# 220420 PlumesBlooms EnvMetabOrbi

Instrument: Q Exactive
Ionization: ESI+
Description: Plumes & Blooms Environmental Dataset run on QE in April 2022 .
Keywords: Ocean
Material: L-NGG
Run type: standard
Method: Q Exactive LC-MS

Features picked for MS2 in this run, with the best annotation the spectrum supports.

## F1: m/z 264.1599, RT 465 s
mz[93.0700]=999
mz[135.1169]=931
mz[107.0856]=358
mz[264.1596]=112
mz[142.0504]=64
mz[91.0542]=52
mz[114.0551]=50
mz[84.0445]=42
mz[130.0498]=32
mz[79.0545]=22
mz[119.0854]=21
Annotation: Ion formula C15H22NO3+; adduct and structure open.
Assigned peaks: 84.0445 C4H6NO+; 91.0542 C7H7+; 93.0700 C7H9+; 107.0856 C8H11+; 114.0551 C5H8NO2+; 135.1169 C10H15+; 264.1596 precursor

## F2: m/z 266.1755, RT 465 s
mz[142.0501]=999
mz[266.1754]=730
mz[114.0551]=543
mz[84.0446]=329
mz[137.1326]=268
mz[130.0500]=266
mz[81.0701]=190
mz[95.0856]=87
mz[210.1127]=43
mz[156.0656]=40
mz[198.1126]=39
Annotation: Ion formula C15H24NO3+; adduct and structure open.
Assigned peaks: 81.0701 C6H9+; 84.0446 C4H6NO+; 95.0856 C7H11+; 114.0551 C5H8NO2+; 137.1326 C10H17+; 210.1127 C11H16NO3+ (loss of C4H8); 266.1754 precursor

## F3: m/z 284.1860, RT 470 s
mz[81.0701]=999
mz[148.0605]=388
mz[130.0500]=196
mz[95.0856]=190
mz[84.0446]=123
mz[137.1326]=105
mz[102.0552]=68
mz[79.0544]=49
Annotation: Level 2: N-geranyl-L-glutamic acid | C15H26NO4 | [M]+ | C(C=C(C)C)CC(C)=CC[NH2+]C(CCC(=O)O)C(=O)O Isomers are not excluded.
Assigned peaks: 79.0544 C6H7+; 81.0701 C6H9+; 84.0446 C4H6NO+; 95.0856 C7H11+; 102.0552 C4H8NO2+; 137.1326 C10H17+ from *CC=C(C)CCC=C(C)C; 148.0605 C5H10NO4+

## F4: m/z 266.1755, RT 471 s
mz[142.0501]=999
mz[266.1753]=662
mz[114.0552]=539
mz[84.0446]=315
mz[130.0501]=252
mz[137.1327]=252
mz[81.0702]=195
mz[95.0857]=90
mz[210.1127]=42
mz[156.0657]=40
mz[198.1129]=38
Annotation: Ion formula C15H24NO3+; adduct and structure open.
Assigned peaks: 81.0702 C6H9+; 84.0446 C4H6NO+; 95.0857 C7H11+; 114.0552 C5H8NO2+; 137.1327 C10H17+; 210.1127 C11H16NO3+ (loss of C4H8); 266.1753 precursor

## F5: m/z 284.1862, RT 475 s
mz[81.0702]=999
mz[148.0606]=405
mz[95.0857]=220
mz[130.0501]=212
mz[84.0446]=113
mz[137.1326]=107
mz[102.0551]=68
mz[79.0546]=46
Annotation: [M]+ of N-geranyl-L-glutamic acid (C15H26NO4); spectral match. CC(C)=CCCC(C)=CC[NH2+]C(CCC(=O)O)C(=O)O.
Assigned peaks: 79.0546 C6H7+; 81.0702 C6H9+; 84.0446 C4H6NO+; 95.0857 C7H11+; 102.0551 C4H8NO2+; 137.1326 C10H17+ from *CC=C(C)CCC=C(C)C; 148.0606 C5H10NO4+

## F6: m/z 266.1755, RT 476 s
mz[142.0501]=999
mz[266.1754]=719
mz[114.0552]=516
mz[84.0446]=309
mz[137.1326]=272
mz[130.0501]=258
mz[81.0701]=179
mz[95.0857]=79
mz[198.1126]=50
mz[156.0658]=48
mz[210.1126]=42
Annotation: Ion formula C15H24NO3+; adduct and structure open.
Assigned peaks: 81.0701 C6H9+; 84.0446 C4H6NO+; 95.0857 C7H11+; 114.0552 C5H8NO2+; 137.1326 C10H17+; 156.0658 C7H10NO3+; 198.1126 C10H16NO3+ (loss of C5H8); 210.1126 C11H16NO3+ (loss of C4H8); 266.1754 precursor

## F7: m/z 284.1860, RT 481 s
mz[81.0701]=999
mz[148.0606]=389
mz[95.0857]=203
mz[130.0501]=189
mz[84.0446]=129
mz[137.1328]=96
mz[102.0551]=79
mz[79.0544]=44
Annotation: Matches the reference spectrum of N-geranyl-L-glutamic acid. Formula C15H26NO4, ion [M]+, structure CC(C)=CCCC(C)=CC[NH2+]C(CCC(=O)O)C(=O)O.
Assigned peaks: 79.0544 C6H7+; 81.0701 C6H9+; 84.0446 C4H6NO+; 95.0857 C7H11+; 102.0551 C4H8NO2+; 137.1328 C10H17+ from *CC=C(C)CCC=C(C)C; 148.0606 C5H10NO4+

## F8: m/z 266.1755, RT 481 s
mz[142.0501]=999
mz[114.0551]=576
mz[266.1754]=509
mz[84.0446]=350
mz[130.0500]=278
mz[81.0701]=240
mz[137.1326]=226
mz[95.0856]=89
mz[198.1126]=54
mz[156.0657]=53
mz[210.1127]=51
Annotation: Ion formula C15H24NO3+; adduct and structure open.
Assigned peaks: 81.0701 C6H9+; 84.0446 C4H6NO+; 95.0856 C7H11+; 114.0551 C5H8NO2+; 137.1326 C10H17+; 156.0657 C7H10NO3+; 198.1126 C10H16NO3+ (loss of C5H8); 210.1127 C11H16NO3+ (loss of C4H8); 266.1754 precursor

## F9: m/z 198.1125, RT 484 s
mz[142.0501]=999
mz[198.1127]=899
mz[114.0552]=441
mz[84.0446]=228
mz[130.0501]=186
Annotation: Ion formula C10H16NO3+; adduct and structure open. Class: Carboxylic acids and derivatives. May be an in-source fragment.
Assigned peaks: 84.0446 C4H6NO+; 114.0552 C5H8NO2+ (loss of C5H8O); 198.1127 precursor

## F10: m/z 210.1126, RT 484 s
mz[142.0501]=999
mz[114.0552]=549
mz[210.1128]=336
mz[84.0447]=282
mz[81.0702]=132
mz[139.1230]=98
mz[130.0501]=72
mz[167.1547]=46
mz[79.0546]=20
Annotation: Ion formula C11H16NO3+; adduct and structure open.
Assigned peaks: 81.0702 C6H9+; 84.0447 C4H6NO+; 114.0552 C5H8NO2+ (loss of C6H8O); 210.1128 precursor

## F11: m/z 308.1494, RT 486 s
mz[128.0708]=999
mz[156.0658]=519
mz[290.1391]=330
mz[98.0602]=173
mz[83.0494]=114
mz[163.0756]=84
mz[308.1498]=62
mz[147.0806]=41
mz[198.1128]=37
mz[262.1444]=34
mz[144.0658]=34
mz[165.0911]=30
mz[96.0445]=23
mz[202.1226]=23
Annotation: Ion formula C16H22NO5+; adduct and structure open.
Assigned peaks: 83.0494 C5H7O+; 98.0602 C5H8NO+; 128.0708 C6H10NO2+; 147.0806 C10H11O+; 156.0658 C7H10NO3+; 163.0756 C10H11O2+; 290.1391 C16H20NO4+ (loss of H2O); 308.1498 precursor

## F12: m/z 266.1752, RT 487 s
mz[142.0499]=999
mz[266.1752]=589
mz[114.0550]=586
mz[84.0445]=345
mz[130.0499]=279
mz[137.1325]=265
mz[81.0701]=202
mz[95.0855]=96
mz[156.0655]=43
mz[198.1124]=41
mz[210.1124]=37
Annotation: Ion formula C15H24NO3+; adduct and structure open.
Assigned peaks: 81.0701 C6H9+; 84.0445 C4H6NO+; 95.0855 C7H11+; 114.0550 C5H8NO2+; 137.1325 C10H17+; 156.0655 C7H10NO3+; 198.1124 C10H16NO3+ (loss of C5H8); 266.1752 precursor

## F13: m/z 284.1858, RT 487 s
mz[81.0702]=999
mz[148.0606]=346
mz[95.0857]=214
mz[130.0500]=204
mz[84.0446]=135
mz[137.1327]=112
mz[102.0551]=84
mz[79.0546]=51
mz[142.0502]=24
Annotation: N-geranyl-L-glutamic acid, C15H26NO4, [M]+, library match (level 2). SMILES CC(C)=CCCC(C)=CC[NH2+]C(CCC(=O)O)C(=O)O.
Assigned peaks: 79.0546 C6H7+; 81.0702 C6H9+; 84.0446 C4H6NO+; 95.0857 C7H11+; 102.0551 C4H8NO2+; 137.1327 C10H17+ from *CC=C(C)CCC=C(C)C; 148.0606 C5H10NO4+

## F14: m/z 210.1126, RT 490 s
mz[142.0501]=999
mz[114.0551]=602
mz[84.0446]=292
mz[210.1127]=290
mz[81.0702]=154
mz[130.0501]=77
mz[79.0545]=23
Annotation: Ion formula C11H16NO3+; adduct and structure open.
Assigned peaks: 81.0702 C6H9+; 84.0446 C4H6NO+; 114.0551 C5H8NO2+ (loss of C6H8O); 210.1127 precursor

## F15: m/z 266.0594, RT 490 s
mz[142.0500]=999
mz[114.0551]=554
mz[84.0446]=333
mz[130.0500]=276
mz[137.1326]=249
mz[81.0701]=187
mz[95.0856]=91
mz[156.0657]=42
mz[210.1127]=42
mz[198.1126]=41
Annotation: C11H12N3O3S+ fits the precursor and fragments; [M+H]+ of C11H11N3O3S. Structure not assigned.
Assigned peaks: 81.0701 C6H9+; 84.0446 C4H6NO+; 114.0551 C5H8NO2+; 156.0657 C7H10NO3+

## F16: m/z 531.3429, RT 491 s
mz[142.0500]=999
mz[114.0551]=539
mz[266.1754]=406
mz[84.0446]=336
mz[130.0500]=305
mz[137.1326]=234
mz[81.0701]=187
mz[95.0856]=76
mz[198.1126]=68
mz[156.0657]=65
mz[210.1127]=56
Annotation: Ion formula C30H47N2O6+; adduct and structure open.
Possible structures for C15H23NO3 [2M+H]+ (probability): 10% CC(C)=CCCC(C)=CCN1C(=O)CCC1C(=O)O (in silico); 90% not listed
Assigned peaks: 81.0701 C6H9+; 84.0446 C4H6NO+; 95.0856 C7H11+; 114.0551 C5H8NO2+; 137.1326 C10H17+; 156.0657 C7H10NO3+; 198.1126 C10H16NO3+; 210.1127 C11H16NO3+; 266.1754 C15H24NO3+

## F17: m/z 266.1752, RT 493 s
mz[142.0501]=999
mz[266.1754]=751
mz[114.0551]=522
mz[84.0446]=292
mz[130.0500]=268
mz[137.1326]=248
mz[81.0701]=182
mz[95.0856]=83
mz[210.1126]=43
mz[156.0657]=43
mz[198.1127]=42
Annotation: Ion formula C15H24NO3+; adduct and structure open.
Assigned peaks: 81.0701 C6H9+; 84.0446 C4H6NO+; 95.0856 C7H11+; 114.0551 C5H8NO2+; 137.1326 C10H17+; 156.0657 C7H10NO3+; 198.1127 C10H16NO3+ (loss of C5H8); 210.1126 C11H16NO3+ (loss of C4H8); 266.1754 precursor

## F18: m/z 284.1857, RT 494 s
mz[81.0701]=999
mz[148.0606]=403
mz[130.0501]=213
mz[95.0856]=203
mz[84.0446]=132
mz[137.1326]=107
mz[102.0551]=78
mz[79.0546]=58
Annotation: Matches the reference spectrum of N-geranyl-L-glutamic acid. Formula C15H26NO4, ion [M]+, structure CC(C)=CCCC(C)=CC[NH2+]C(CCC(=O)O)C(=O)O.
Assigned peaks: 79.0546 C6H7+; 81.0701 C6H9+; 84.0446 C4H6NO+; 95.0856 C7H11+; 102.0551 C4H8NO2+; 137.1326 C10H17+ from *CC=C(C)CCC=C(C)C; 148.0606 C5H10NO4+
